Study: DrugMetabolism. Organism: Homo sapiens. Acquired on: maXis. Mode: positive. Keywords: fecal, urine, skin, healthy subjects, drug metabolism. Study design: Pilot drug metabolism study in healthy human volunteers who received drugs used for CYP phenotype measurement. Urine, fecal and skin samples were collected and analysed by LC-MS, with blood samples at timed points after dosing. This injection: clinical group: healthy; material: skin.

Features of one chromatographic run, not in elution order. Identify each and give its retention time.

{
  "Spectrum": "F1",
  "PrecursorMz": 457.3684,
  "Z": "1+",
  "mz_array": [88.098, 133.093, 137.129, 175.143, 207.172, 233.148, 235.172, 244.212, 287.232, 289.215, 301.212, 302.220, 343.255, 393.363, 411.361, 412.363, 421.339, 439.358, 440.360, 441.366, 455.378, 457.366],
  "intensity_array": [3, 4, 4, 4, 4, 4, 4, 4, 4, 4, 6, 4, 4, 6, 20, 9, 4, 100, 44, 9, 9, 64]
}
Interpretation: Fragments: 439.358 C30H47O2+, 411.361 C29H47O+. C30H49O3+; most likely C30H48O3 as [M+H]+. No structure assigned. Confidence 0.94. Elutes at 5.5 min.
Ranked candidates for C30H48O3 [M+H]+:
  Bryonolic acid, CC1(C(=O)O)CCC2(C)CCC3(C)C4=C(CCC3(C)C2C1)C1(C)CCC(O)C(C)(C)C1CC4: 22%
  Beta-Peltoboykinolic Acid, CC1(C)CCC2(C)CCC3(C(=O)O)C(=CCC4C5(C)CCC(O)C(C)(C)C5CCC43C)C2C1: 11%
  Polpunonic acid, CC1C(=O)CCC2C1(C)CCC1C2(C)CCC2(C)C3CC(C)(C(=O)O)CCC3(C)CCC12C: 7%
  Katonic acid, CC1(C(=O)O)CCC2(C)CCC3(C)C(=CCC4C5(C)CCC(O)C(C)(C)C5CCC43C)C2C1: 5%
  none of these: 55%

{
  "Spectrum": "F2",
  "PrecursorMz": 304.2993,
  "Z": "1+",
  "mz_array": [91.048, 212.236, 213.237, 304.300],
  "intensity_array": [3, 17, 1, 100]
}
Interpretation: Benzododecinium, CCCCCCCCCCCC[N+](C)(C)Cc1ccccc1 or a close isomer (C21H38N, [M]+). Likely class: Benzene and substituted derivatives. Confidence 0.94. Elutes at 4.3 min.
Ranked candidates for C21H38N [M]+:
  Benzododecinium, CCCCCCCCCCCC[N+](C)(C)Cc1ccccc1: 94%
  none of these: 6%

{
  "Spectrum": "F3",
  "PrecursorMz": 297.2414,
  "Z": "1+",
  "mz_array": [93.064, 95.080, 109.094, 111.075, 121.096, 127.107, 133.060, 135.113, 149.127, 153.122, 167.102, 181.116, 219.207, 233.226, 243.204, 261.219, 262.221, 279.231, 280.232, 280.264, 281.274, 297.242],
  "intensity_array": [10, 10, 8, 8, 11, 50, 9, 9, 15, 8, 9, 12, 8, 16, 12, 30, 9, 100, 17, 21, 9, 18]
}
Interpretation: Assigned ions: 279.231 C18H31O2+, 261.219 C18H29O+, 233.226 C17H29+. Ion formula C18H33O3+; adduct and structure open. Confidence 0.98. Elutes at 3.6 min.

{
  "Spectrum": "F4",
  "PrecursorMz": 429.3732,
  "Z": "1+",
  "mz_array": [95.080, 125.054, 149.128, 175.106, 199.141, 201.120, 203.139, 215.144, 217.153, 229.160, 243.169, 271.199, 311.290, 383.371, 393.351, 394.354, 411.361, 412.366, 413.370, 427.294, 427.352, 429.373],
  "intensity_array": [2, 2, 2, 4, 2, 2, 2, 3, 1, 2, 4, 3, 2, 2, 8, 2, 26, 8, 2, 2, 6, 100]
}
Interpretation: Fragment formulas: 411.361 C29H47O+, 393.351 C29H45+, 311.290 C20H39O2+, 229.160 C16H21O+, 215.144 C15H19O+. Ion formula C29H49O2+; adduct and structure open. Confidence 0.94. Elutes at 5.8 min.

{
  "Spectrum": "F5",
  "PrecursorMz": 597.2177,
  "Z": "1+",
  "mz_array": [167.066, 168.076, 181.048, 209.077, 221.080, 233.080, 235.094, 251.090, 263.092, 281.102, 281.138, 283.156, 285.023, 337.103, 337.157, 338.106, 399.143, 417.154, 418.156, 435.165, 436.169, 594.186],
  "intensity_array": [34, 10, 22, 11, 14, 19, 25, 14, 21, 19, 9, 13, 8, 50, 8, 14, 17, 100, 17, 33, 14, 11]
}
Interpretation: Main product ions: 399.143 C22H23O7+, 281.102 C14H17O6+, 263.092 C14H15O5+, 235.094 C13H15O4+, 233.080 C13H13O4+, 181.048 C9H9O4+. C28H37O14+; most likely C28H36O14 as [M+H]+. No structure assigned. Likely class: Lignan glycosides. Confidence 0.92. Elutes at 2.5 min.

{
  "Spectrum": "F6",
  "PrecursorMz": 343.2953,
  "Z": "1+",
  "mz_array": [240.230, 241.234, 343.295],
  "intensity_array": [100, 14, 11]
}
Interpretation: Ion formula C19H39N2O3+; adduct and structure open. Likely class: Carboxylic acids and derivatives. Confidence 0.96. Elutes at 3.4 min.

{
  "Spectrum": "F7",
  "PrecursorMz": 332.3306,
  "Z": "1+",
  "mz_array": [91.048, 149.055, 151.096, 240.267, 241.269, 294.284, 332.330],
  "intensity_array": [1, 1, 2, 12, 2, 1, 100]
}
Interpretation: Benzyl-dimethyl-tetradecylammonium, CCCCCCCCCCCCCC[N+](C)(C)Cc1ccccc1 or a close isomer (C23H42N, [M]+). Likely class: Benzene and substituted derivatives. Confidence 0.94. Elutes at 4.9 min.
Ranked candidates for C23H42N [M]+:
  Benzyl-dimethyl-tetradecylammonium, CCCCCCCCCCCCCC[N+](C)(C)Cc1ccccc1: 94%
  none of these: 6%

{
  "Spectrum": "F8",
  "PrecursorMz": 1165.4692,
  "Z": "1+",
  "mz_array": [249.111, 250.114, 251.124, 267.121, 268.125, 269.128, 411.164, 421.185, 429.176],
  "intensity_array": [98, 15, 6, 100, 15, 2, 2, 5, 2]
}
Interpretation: Fragments: 267.121 C14H19O5+, 249.111 C14H17O4+. Ion formula C56H77O26+; adduct and structure open. Likely class: Lignan glycosides. Confidence 1.00. Elutes at 2.3 min.
Ranked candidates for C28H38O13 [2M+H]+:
  Lyoniresinol 9'-glucoside, COc1cc(C2c3c(cc(OC)c(O)c3OC)CC(CO)C2COC2OC(CO)C(O)C(O)C2O)cc(OC)c1O: 30%
  Lyoniresinol 9-glucoside, COc1cc(C2c3c(cc(OC)c(O)c3OC)CC(COC3OC(CO)C(O)C(O)C3O)C2CO)cc(OC)c1O: 12%
  COc1cc(C2c3c(cc(OC)c(OC)c3O)CC(COC3OC(CO)C(O)C(O)C3O)C2CO)cc(O)c1OC: 3%
  none of these: 55%

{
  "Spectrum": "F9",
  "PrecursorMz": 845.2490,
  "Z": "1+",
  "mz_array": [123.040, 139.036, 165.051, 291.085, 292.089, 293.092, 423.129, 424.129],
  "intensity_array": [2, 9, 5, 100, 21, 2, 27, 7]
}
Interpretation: Ion formula C40H45O20+; adduct and structure open. Likely class: Flavonoids. Confidence 0.94. Elutes at 1.9 min.
Ranked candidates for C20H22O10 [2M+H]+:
  Oc1ccc(C2Oc3cc(OC4OCC(O)C(O)C4O)cc(O)c3CC2O)cc1O: 30%
  OCC1OC(Oc2cc(O)c3c(c2)OC(c2ccc(O)c(O)c2)C(O)C3)C(O)C1O: 8%
  none of these: 62%

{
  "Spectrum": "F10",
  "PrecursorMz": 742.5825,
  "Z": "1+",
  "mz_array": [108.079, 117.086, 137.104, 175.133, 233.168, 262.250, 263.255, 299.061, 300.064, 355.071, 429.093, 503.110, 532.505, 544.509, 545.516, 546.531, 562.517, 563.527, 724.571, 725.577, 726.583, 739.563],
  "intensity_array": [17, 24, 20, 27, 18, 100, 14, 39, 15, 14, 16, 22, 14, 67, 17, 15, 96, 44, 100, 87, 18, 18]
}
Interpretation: Peaks explained: 724.571 C42H78NO8+, 562.517 C36H68NO3+, 544.509 C36H66NO2+, 262.250 C18H32N+. C42H80NO9+; most likely C42H79NO9 as [M+H]+. No structure assigned. Likely class: Sphingolipids. Confidence 0.93. Elutes at 6.2 min.

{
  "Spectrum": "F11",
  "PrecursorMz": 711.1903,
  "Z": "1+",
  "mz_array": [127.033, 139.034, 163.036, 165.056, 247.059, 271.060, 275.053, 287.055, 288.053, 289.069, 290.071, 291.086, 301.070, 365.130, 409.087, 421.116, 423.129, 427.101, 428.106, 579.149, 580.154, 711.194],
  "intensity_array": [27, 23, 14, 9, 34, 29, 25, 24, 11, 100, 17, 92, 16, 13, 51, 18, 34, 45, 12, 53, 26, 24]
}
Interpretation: Fragments: 579.149 C30H27O12+, 291.086 C15H15O6+, 289.069 C15H13O6+. C35H35O16+; most likely C35H34O16 as [M+H]+. No structure assigned. Likely class: Flavonoids. Confidence 0.98. Elutes at 2.0 min.
Ranked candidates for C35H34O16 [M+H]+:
  Oc1cc(O)c2c(c1)OC(c1ccc(O)c(O)c1)C(OC1OCC(O)C(O)C1O)C2c1c(O)cc(O)c2c1OC(c1ccc(O)c(O)c1)C(O)C2 (in silico): 9%
  Oc1cc(O)c2c(c1)OC(c1ccc(O)c(O)c1)C(O)C2c1c(OC2OCC(O)C(O)C2O)cc(O)c2c1OC(c1ccc(O)c(O)c1)C(O)C2: 7%
  none of these: 84%

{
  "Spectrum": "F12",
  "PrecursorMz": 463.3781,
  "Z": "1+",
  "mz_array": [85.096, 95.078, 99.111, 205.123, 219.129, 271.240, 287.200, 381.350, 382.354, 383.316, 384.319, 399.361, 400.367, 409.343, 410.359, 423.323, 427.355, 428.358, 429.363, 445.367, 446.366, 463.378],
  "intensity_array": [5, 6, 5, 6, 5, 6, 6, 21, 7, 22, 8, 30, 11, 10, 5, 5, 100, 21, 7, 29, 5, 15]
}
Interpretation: Best ion formula, uncertain: C29H51O4+. Confidence 0.70. Elutes at 5.5 min.

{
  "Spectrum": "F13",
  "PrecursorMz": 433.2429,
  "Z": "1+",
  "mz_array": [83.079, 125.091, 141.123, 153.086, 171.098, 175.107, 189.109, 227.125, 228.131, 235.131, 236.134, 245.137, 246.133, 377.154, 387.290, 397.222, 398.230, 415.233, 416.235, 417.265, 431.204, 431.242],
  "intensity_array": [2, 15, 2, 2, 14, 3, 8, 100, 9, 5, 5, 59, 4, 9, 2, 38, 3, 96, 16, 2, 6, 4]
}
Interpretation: Fragment formulas: 415.233 C21H35O8+, 397.222 C21H33O7+, 245.137 C12H21O5+, 235.131 C14H19O3+, 227.125 C12H19O4+. Best ion formula, uncertain: C21H37O9+. Elutes at 3.3 min.

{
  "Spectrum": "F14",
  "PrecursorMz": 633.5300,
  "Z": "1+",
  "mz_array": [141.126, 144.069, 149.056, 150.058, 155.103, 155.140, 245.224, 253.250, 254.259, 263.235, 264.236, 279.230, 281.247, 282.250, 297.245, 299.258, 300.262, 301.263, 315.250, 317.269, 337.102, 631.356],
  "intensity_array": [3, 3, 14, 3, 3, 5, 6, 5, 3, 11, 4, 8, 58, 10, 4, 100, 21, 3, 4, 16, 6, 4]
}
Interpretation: Peaks explained: 317.269 C18H37O4+, 299.258 C18H35O3+, 281.247 C18H33O2+, 263.235 C18H31O+. Ion formula C36H73O8+; adduct and structure open. Likely class: Fatty Acyls. Confidence 1.00. Elutes at 4.0 min.

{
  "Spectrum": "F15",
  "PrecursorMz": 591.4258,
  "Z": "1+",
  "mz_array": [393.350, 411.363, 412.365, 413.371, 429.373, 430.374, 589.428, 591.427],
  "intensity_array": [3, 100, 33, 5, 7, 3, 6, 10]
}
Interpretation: Main product ions: 429.373 C29H49O2+, 411.363 C29H47O+. C35H59O7+; most likely C35H58O7 as [M+H]+. No structure assigned. Confidence 0.95. Elutes at 5.0 min.
Ranked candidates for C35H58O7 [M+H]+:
  CCC(CCC(C)C1CCC2C3C(=O)C=C4CC(OC5OC(CO)C(O)C(O)C5O)CCC4(C)C3CCC12C)C(C)C: 47%
  none of these: 53%
